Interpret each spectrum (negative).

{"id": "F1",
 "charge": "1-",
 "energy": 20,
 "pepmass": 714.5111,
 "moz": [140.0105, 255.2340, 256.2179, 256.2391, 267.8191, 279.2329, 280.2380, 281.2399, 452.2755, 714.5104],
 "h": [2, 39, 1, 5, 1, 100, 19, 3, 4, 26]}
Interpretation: Head-group and chain ions give phosphatidylethanolamine: PE 16:0_18:2, C39H74NO8P, [M-H]-. Chain lengths come from the fragments; sn-positions and double-bond positions are open. Elutes at 251 s.
Fragment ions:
- 255.2340: C16H31O2-
- 279.2329: C18H31O2-
- 452.2755: C21H43NO7P-
- 714.5104: C39H73NO8P- precursor

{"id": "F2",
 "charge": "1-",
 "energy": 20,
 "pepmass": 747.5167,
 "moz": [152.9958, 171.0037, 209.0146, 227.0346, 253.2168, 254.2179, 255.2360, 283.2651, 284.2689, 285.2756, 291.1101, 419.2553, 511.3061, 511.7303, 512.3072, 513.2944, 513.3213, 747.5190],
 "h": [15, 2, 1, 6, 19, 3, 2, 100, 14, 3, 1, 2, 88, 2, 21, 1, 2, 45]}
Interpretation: Lipid: PG 16:1_18:0 (C40H77O10P, [M-H]-). Elutes at 253 s.
Fragment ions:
- 152.9958: C3H6O5P-
- 253.2168: C16H29O2-
- 283.2651: C18H35O2-
- 511.3061: C24H48O9P-
- 747.5190: C40H76O10P- precursor

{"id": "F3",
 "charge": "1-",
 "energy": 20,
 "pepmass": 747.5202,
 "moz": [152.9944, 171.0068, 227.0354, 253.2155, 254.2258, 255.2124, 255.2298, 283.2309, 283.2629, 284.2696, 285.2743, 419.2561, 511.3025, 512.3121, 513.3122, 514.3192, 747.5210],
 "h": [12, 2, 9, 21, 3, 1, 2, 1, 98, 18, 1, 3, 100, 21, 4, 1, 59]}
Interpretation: PG 16:1_18:0, C40H77O10P, [M-H]-; phosphatidylglycerol (or its isomer BMP) by its class-specific fragments. Chain lengths come from the fragments; sn-positions and double-bond positions are open. Elutes at 254 s.
Fragment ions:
- 152.9944: C3H6O5P-
- 227.0354: C13H7O4-
- 253.2155: C16H29O2-
- 283.2629: C18H35O2-
- 511.3025: C24H48O9P-
- 747.5210: C40H76O10P- precursor

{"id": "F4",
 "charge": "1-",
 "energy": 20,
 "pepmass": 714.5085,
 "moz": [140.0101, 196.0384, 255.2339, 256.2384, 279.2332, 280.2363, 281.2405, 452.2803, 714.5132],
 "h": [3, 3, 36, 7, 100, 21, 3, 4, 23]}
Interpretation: Level 3: PE 16:0_18:2 | C39H74NO8P | [M-H]-. Elutes at 252 s.
Fragment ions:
- 255.2339: C16H31O2-
- 279.2332: C18H31O2-
- 714.5132: C39H73NO8P- precursor

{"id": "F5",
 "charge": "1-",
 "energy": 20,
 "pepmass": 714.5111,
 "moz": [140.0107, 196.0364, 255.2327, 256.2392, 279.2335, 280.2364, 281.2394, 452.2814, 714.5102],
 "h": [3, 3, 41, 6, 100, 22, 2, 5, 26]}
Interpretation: [M-H]- of PE 16:0_18:2, C39H74NO8P (rule-based lipid annotation). Double-bond positions are not determined. Elutes at 251 s.
Fragment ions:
- 255.2327: C16H31O2-
- 279.2335: C18H31O2-
- 452.2814: C21H43NO7P-
- 714.5102: C39H73NO8P- precursor

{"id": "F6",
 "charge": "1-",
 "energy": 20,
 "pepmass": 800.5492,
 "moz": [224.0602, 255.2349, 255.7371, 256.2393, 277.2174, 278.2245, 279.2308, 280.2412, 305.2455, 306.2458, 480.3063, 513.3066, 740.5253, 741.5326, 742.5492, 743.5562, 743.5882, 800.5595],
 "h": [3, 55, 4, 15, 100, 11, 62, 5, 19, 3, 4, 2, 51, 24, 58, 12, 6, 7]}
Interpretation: phosphatidylcholine; PC 16:0_18:3; C42H78NO8P; [M+HCOO]-. Double-bond positions are not determined. Elutes at 248 s.
Fragment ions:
- 255.2349: C16H31O2-
- 277.2174: C18H29O2-
- 279.2308: C18H31O2-
- 305.2455: C20H33O2-
- 740.5253: C41H75NO8P- (loss of C2H4O2)

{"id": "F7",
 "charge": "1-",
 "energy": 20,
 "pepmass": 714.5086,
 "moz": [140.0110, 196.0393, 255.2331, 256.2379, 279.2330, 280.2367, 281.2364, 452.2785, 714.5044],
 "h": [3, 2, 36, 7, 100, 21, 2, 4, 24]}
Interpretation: [M-H]- of PE 16:0_18:2, C39H74NO8P (rule-based lipid annotation). Elutes at 253 s.
Fragment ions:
- 255.2331: C16H31O2-
- 279.2330: C18H31O2-
- 714.5044: C39H73NO8P- precursor

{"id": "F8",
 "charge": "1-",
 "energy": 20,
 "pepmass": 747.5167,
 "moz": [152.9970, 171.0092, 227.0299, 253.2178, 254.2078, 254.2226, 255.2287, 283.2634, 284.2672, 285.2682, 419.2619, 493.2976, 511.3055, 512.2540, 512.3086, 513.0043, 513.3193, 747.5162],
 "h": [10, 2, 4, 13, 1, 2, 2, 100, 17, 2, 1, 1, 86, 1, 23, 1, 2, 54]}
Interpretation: phosphatidylglycerol (or its isomer BMP); PG 16:1_18:0; C40H77O10P; [M-H]-. Double-bond positions are not determined. Elutes at 252 s.
Fragment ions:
- 152.9970: C3H6O5P-
- 253.2178: C16H29O2-
- 283.2634: C18H35O2-
- 511.3055: C24H48O9P-
- 747.5162: C40H76O10P- precursor

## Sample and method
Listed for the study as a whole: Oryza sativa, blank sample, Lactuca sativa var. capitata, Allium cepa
Acquired on: Waters Xevo G2 Q-Tof
Sample metadata: growth med: soil (promix and vermiculite); cultivar: Kintaro; organism: Cucumis melo var. makuwa; tissue: leaf, stem
Title: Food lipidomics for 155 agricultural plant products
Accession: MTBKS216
